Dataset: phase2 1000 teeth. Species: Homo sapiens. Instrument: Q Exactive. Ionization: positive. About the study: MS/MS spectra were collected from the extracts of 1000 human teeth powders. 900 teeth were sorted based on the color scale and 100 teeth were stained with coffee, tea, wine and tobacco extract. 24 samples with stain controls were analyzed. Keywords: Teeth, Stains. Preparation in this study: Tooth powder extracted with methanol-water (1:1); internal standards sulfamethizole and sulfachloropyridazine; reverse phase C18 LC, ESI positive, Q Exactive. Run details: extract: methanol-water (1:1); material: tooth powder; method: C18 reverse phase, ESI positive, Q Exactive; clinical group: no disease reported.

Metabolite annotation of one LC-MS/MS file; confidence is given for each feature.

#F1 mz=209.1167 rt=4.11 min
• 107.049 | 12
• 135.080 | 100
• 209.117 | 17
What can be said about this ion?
Composition C12H17O3+; not identified further.
Peaks:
  107.049 = C7H7O+
  135.080 = C9H11O+ (C3H6O2 lost)
  209.117 = C12H17O3+ (precursor)

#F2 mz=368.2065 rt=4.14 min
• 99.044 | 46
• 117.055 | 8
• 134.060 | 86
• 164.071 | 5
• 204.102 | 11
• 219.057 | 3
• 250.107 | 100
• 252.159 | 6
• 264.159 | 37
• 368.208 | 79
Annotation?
Composition C19H30NO6+; not identified further. Class: Benzene and substituted derivatives.
Peaks:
  99.044 = C5H7O2+
  117.055 = C5H9O3+
  134.060 = C8H8NO+
  164.071 = C9H10NO2+
  204.102 = C12H14NO2+
  250.107 = C13H16NO4+
  252.159 = C14H22NO3+
  264.159 = C15H22NO3+
  368.208 = C19H30NO6+ (precursor)

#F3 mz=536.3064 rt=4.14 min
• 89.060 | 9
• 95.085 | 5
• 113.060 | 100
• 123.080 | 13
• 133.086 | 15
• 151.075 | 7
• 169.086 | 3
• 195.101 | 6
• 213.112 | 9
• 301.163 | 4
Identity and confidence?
Ion C25H46NO11+, likely [M+NH4]+ of C25H42O11; structure open.
Peaks:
  89.060 = C4H9O2+
  95.085 = C7H11+
  113.060 = C6H9O2+
  123.080 = C8H11O+
  133.086 = C6H13O3+
  151.075 = C9H11O2+
  195.101 = C11H15O3+
  213.112 = C11H17O4+

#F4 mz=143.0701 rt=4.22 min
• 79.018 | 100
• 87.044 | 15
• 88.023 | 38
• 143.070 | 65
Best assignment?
Composition C7H11O3+; not identified further.
Peaks:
  79.018 = C5H3O+ (C2H8O2 lost)
  87.044 = C4H7O2+ (C3H4O lost)
  143.070 = C7H11O3+ (precursor)
Chance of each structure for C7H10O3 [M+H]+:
  Glycidyl methacrylate, C=C(C)C(=O)OCC1CO1 (0.08)
  Diallyl carbonate, C=CCOC(=O)OCC=C (0.04)
  something else (0.88)

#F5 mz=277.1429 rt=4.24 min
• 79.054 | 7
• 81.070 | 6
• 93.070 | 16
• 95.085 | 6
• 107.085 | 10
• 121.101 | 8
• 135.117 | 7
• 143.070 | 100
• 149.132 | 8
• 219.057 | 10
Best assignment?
Composition C16H21O4+; not identified further. Possibly formed in the source.
Peaks:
  79.054 = C6H7+
  81.070 = C6H9+
  93.070 = C7H9+
  95.085 = C7H11+
  107.085 = C8H11+
  121.101 = C9H13+
  135.117 = C10H15+
  143.070 = C7H11O3+
  149.132 = C11H17+

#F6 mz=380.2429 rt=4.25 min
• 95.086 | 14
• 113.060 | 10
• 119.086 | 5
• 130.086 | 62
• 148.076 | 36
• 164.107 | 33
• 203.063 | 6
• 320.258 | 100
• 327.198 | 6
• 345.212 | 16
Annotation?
Composition C21H34NO5+; not identified further.
Peaks:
  95.086 = C7H11+
  113.060 = C6H9O2+
  119.086 = C9H11+
  130.086 = C6H12NO2+
  148.076 = C9H10NO+
  164.107 = C10H14NO+

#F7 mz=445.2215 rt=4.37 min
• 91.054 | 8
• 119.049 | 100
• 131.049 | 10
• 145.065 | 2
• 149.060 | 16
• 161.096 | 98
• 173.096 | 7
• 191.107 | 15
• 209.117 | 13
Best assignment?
Ion C25H33O7+, likely [M+H]+ of C25H32O7; structure open.
Peaks:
  91.054 = C7H7+
  119.049 = C8H7O+
  131.049 = C9H7O+
  149.060 = C9H9O2+
  161.096 = C11H13O+
  173.096 = C12H13O+
  191.107 = C12H15O2+
  209.117 = C12H17O3+
Chance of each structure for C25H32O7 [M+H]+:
  C=C(C)C(=O)OCC(O)COc1ccc(C(C)(C)c2ccc(OCC(O)CO)cc2)cc1 (in silico) (0.11)
  CC(C)(c1ccc(OCC(O)COCOCC2CO2)cc1)c1ccc(OCC2CO2)cc1 (0.07)
  C=CC(=O)OCC(O)COc1ccc(C(C)(C)c2ccc(OCC(O)COC)cc2)cc1 (0.03)
  something else (0.79)

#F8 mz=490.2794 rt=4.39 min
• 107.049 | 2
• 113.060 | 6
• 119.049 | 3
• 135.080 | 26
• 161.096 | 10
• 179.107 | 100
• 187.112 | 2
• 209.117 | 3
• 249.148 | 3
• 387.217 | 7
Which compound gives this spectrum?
Ion C27H40NO7+, likely [M+NH4]+ of C27H36O7; structure open. Class: Benzene and substituted derivatives.
Peaks:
  113.060 = C6H9O2+
  135.080 = C9H11O+
  161.096 = C11H13O+
  179.107 = C11H15O2+
  387.217 = C23H31O5+

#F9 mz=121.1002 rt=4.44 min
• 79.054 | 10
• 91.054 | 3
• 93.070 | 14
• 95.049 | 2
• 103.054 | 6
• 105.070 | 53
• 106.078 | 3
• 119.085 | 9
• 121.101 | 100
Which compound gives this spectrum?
Composition C9H13+; not identified further.
Peaks:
  79.054 = C6H7+ (C3H6 lost)
  91.054 = C7H7+ (C2H6 lost)
  93.070 = C7H9+ (C2H4 lost)
  105.070 = C8H9+ (CH4 lost)
  121.101 = C9H13+ (precursor)

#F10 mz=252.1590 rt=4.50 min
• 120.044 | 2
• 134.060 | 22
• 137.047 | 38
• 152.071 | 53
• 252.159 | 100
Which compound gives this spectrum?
Composition C14H22NO3+; not identified further. Class: Benzene and substituted derivatives.
Peaks:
  134.060 = C8H8NO+
  137.047 = C7H7NO2+•
  152.071 = C8H10NO2+
  252.159 = C14H22NO3+ (precursor)

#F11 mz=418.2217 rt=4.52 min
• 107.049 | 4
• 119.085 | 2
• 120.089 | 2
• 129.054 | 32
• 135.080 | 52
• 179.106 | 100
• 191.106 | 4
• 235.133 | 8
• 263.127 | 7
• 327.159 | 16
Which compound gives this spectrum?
Composition C23H32NO6+; not identified further. Class: Benzene and substituted derivatives.
Peaks:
  129.054 = C6H9O3+
  135.080 = C9H11O+
  179.106 = C11H15O2+
  235.133 = C14H19O3+
  263.127 = C15H19O4+
  327.159 = C20H23O4+ (C3H9NO2 lost)

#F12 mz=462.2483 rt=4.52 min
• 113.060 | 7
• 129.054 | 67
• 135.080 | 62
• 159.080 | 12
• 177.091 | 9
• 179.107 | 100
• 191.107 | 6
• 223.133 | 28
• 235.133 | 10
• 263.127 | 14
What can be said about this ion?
Ion C25H36NO7+, likely [M+NH4]+ of C25H32O7; structure open. Class: Benzene and substituted derivatives.
Peaks:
  113.060 = C6H9O2+
  129.054 = C6H9O3+
  135.080 = C9H11O+
  159.080 = C11H11O+
  177.091 = C11H13O2+
  179.107 = C11H15O2+
  191.107 = C12H15O2+
  223.133 = C13H19O3+
  235.133 = C14H19O3+
  263.127 = C15H19O4+

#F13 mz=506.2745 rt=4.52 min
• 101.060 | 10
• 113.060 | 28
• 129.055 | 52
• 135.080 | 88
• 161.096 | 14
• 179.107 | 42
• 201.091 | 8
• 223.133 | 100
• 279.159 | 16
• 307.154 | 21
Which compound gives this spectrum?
Ion C27H40NO8+, likely [M+NH4]+ of C27H36O8; structure open.
Peaks:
  101.060 = C5H9O2+
  113.060 = C6H9O2+
  129.055 = C6H9O3+
  135.080 = C9H11O+
  161.096 = C11H13O+
  179.107 = C11H15O2+
  201.091 = C13H13O2+
  223.133 = C13H19O3+
  279.159 = C16H23O4+
  307.154 = C17H23O5+

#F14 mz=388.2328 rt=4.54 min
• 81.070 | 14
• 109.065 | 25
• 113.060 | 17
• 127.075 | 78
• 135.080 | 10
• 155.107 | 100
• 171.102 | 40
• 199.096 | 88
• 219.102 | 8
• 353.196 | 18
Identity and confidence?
Ion C19H34NO7+, likely [M+NH4]+ of C19H30O7; structure open. Class: Carboxylic acids and derivatives.
Peaks:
  81.070 = C6H9+
  109.065 = C7H9O+
  113.060 = C6H9O2+
  127.075 = C7H11O2+
  135.080 = C9H11O+
  155.107 = C9H15O2+
  171.102 = C9H15O3+
  199.096 = C10H15O4+
  353.196 = C19H29O6+ (H2O + NH3 lost)

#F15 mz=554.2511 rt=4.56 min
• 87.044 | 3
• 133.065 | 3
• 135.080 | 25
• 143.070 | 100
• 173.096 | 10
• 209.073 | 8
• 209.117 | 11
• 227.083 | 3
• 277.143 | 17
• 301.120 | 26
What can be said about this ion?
Ion C28H41ClNO8+, likely [M+NH4]+ of C28H37ClO8; structure open. Class: Benzene and substituted derivatives.
Peaks:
  135.080 = C9H11O+
  143.070 = C7H11O3+
  173.096 = C12H13O+
  209.073 = C12H14ClO+
  209.117 = C12H17O3+
  277.143 = C16H21O4+
  301.120 = C15H22ClO4+

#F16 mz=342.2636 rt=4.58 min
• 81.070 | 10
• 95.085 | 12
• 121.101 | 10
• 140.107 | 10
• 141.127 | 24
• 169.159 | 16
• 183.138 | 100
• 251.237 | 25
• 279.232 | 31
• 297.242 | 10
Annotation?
Composition C19H36NO4+; not identified further.
Peaks:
  81.070 = C6H9+
  95.085 = C7H11+
  121.101 = C9H13+
  140.107 = C8H14NO+
  141.127 = C9H17O+
  169.159 = C11H21O+
  183.138 = C11H19O2+
  251.237 = C17H31O+ (C2H5NO3 lost)
  279.232 = C18H31O2+ (CH5NO2 lost)
  297.242 = C18H33O3+ (CH3NO lost)

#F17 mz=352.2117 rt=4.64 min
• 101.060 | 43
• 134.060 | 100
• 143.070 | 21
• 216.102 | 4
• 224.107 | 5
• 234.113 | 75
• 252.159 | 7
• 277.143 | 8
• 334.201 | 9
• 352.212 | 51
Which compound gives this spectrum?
Ion C19H30NO5+, likely [M+H]+ of C19H29NO5; structure open. Class: Benzene and substituted derivatives.
Peaks:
  101.060 = C5H9O2+
  134.060 = C8H8NO+
  143.070 = C7H11O3+
  234.113 = C13H16NO3+
  252.159 = C14H22NO3+
  277.143 = C16H21O4+ (C3H9NO lost)
  334.201 = C19H28NO4+ (H2O lost)
  352.212 = C19H30NO5+ (precursor)

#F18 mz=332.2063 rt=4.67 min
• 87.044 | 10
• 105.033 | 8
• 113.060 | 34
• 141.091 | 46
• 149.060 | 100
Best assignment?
Tentative composition C16H30NO6+.
Peaks:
  87.044 = C4H7O2+
  105.033 = C7H5O+
  113.060 = C6H9O2+
  141.091 = C8H13O2+
  149.060 = C9H9O2+

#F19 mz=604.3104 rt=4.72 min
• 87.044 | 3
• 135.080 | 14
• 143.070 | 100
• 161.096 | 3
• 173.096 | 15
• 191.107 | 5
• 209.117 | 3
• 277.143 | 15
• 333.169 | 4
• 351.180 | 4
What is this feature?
Ion C32H46NO10+, likely [M+NH4]+ of C32H42O10; structure open.
Peaks:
  135.080 = C9H11O+
  143.070 = C7H11O3+
  173.096 = C12H13O+
  191.107 = C12H15O2+
  277.143 = C16H21O4+
  351.180 = C19H27O6+
Chance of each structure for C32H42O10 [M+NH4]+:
  C=C(C)C(=O)OCC(O)COCC(O)COc1ccc(C(C)(C)c2ccc(OCC(O)COC(=O)C(=C)C)cc2)cc1 (in silico) (0.16)
  something else (0.84)

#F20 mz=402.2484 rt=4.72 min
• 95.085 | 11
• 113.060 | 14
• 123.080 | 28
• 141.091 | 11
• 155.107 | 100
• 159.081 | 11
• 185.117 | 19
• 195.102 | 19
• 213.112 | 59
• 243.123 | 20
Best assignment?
Ion C20H36NO7+, likely [M+NH4]+ of C20H32O7; structure open.
Peaks:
  95.085 = C7H11+
  113.060 = C6H9O2+
  123.080 = C8H11O+
  141.091 = C8H13O2+
  155.107 = C9H15O2+
  159.081 = C11H11O+
  185.117 = C10H17O3+
  195.102 = C11H15O3+
  213.112 = C11H17O4+
  243.123 = C12H19O5+
Chance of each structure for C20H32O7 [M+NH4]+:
  mbas#3, CC=C(C)C(=O)OC1CC(O)C(OC(C)CCCCC=CC(=O)O)OC1C (0.08)
  CCCCC(O)C=CC(=O)OC1C(C)OC2(CO)CC(C)C(=O)OC2C1C (0.04)
  something else (0.88)

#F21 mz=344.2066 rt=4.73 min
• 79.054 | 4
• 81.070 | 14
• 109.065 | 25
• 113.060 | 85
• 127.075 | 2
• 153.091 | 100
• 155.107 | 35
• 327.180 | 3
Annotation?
Composition C17H30NO6+; not identified further.
Peaks:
  81.070 = C6H9+
  109.065 = C7H9O+
  113.060 = C6H9O2+
  153.091 = C9H13O2+
  155.107 = C9H15O2+

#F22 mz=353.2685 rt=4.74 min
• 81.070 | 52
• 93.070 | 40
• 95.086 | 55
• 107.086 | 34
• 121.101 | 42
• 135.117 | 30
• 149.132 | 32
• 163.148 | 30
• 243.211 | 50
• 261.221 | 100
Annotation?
[M+H]+ of MG 18:3, C21H36O4.
Peaks:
  81.070 = C6H9+
  93.070 = C7H9+
  95.086 = C7H11+
  107.086 = C8H11+
  121.101 = C9H13+
  135.117 = C10H15+
  149.132 = C11H17+
  163.148 = C12H19+
  243.211 = C18H27+
  261.221 = C18H29O+ (C3H8O3 lost)

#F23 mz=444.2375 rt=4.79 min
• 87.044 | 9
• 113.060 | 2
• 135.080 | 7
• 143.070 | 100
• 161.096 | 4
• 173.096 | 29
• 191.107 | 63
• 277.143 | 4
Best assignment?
Composition C25H34NO6+; not identified further. Class: Benzene and substituted derivatives.
Peaks:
  87.044 = C4H7O2+
  135.080 = C9H11O+
  143.070 = C7H11O3+
  161.096 = C11H13O+
  173.096 = C12H13O+
  191.107 = C12H15O2+
  277.143 = C16H21O4+

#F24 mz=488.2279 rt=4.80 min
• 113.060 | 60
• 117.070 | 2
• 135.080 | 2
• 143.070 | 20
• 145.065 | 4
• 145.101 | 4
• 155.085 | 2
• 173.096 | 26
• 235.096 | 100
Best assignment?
Ion C26H34NO8+, likely [M+NH4]+ of C26H30O8; structure open. Class: Benzene and substituted derivatives.
Peaks:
  113.060 = C6H9O2+
  143.070 = C7H11O3+
  145.065 = C10H9O+
  145.101 = C11H13+
  173.096 = C12H13O+
  235.096 = C13H15O4+
Chance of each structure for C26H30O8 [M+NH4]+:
  C=C(C)C(=O)OCC(O)COc1ccc(C(C)(C)c2ccc(OCC3COC(=O)O3)cc2)cc1 (in silico) (0.22)
  something else (0.78)

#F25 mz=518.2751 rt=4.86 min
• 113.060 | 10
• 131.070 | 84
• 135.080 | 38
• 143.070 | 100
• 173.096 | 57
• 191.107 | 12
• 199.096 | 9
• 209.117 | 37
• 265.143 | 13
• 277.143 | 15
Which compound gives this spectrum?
Ion C28H40NO8+, likely [M+NH4]+ of C28H36O8; structure open.
Peaks:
  113.060 = C6H9O2+
  131.070 = C6H11O3+
  135.080 = C9H11O+
  143.070 = C7H11O3+
  173.096 = C12H13O+
  191.107 = C12H15O2+
  199.096 = C10H15O4+
  209.117 = C12H17O3+
  265.143 = C15H21O4+
  277.143 = C16H21O4+
Chance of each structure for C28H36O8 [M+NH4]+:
  C=C(C)C(=O)OCC(O)COc1ccc(C(C)(C)c2ccc(OCC(O)COC(=O)CC)cc2)cc1 (in silico) (0.19)
  C=CC(O)OCC(O)COc1ccc(C(C)(C)c2ccc(OCC(O)COC3OC3C=C)cc2)cc1 (0.04)
  something else (0.77)

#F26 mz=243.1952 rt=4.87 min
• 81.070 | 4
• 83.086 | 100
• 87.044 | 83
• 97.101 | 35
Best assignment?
Ion C14H27O3+, likely [M+H]+ of C14H26O3; structure open.
Peaks:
  81.070 = C6H9+
  83.086 = C6H11+
  87.044 = C4H7O2+
  97.101 = C7H13+
Chance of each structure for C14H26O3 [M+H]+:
  O=C(OCCCCCCCCCCO)C1CC1 (in silico) (0.07)
  10-hydroxydecyl 2-methylprop-2-enoate, C=C(C)C(=O)OCCCCCCCCCCO (0.06)
  Menthyl (R,S)-3-hydroxybutyrate, CC(O)CC(=O)OC1CC(C)CCC1C(C)C (0.04)
  something else (0.83)

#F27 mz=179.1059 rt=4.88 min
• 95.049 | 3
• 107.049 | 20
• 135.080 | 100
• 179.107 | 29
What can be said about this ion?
Composition C11H15O2+; not identified further. Possibly formed in the source.
Peaks:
  107.049 = C7H7O+ (C4H8O lost)
  135.080 = C9H11O+ (C2H4O lost)
  179.107 = C11H15O2+ (precursor)

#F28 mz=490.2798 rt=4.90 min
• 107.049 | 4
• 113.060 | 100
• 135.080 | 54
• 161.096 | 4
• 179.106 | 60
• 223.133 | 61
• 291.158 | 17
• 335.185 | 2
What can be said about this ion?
Ion C27H40NO7+, likely [M+NH4]+ of C27H36O7; structure open.
Peaks:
  113.060 = C6H9O2+
  135.080 = C9H11O+
  179.106 = C11H15O2+
  223.133 = C13H19O3+
  291.158 = C17H23O4+

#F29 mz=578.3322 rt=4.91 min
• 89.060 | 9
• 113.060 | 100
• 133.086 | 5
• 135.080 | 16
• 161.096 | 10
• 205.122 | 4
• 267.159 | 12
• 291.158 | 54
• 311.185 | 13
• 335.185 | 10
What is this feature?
Ion C31H48NO9+, likely [M+NH4]+ of C31H44O9; structure open. Class: Benzene and substituted derivatives.
Peaks:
  113.060 = C6H9O2+
  135.080 = C9H11O+
  161.096 = C11H13O+
  267.159 = C15H23O4+
  291.158 = C17H23O4+
  311.185 = C17H27O5+
  335.185 = C19H27O5+
Chance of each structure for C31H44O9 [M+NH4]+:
  C=C(C)C(=O)OCCOCCOc1ccc(C(C)(C)c2ccc(OCCOCCOCCOCCO)cc2)cc1 (in silico) (0.19)
  something else (0.81)

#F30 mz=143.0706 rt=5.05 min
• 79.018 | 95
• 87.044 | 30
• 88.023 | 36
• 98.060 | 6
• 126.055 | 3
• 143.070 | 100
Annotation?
Composition C7H11O3+; not identified further.
Peaks:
  79.018 = C5H3O+ (C2H8O2 lost)
  87.044 = C4H7O2+ (C3H4O lost)
  143.070 = C7H11O3+ (precursor)
Chance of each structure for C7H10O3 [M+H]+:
  Glycidyl methacrylate, C=C(C)C(=O)OCC1CO1 (0.13)
  Diallyl carbonate, C=CCOC(=O)OCC=C (0.04)
  something else (0.83)
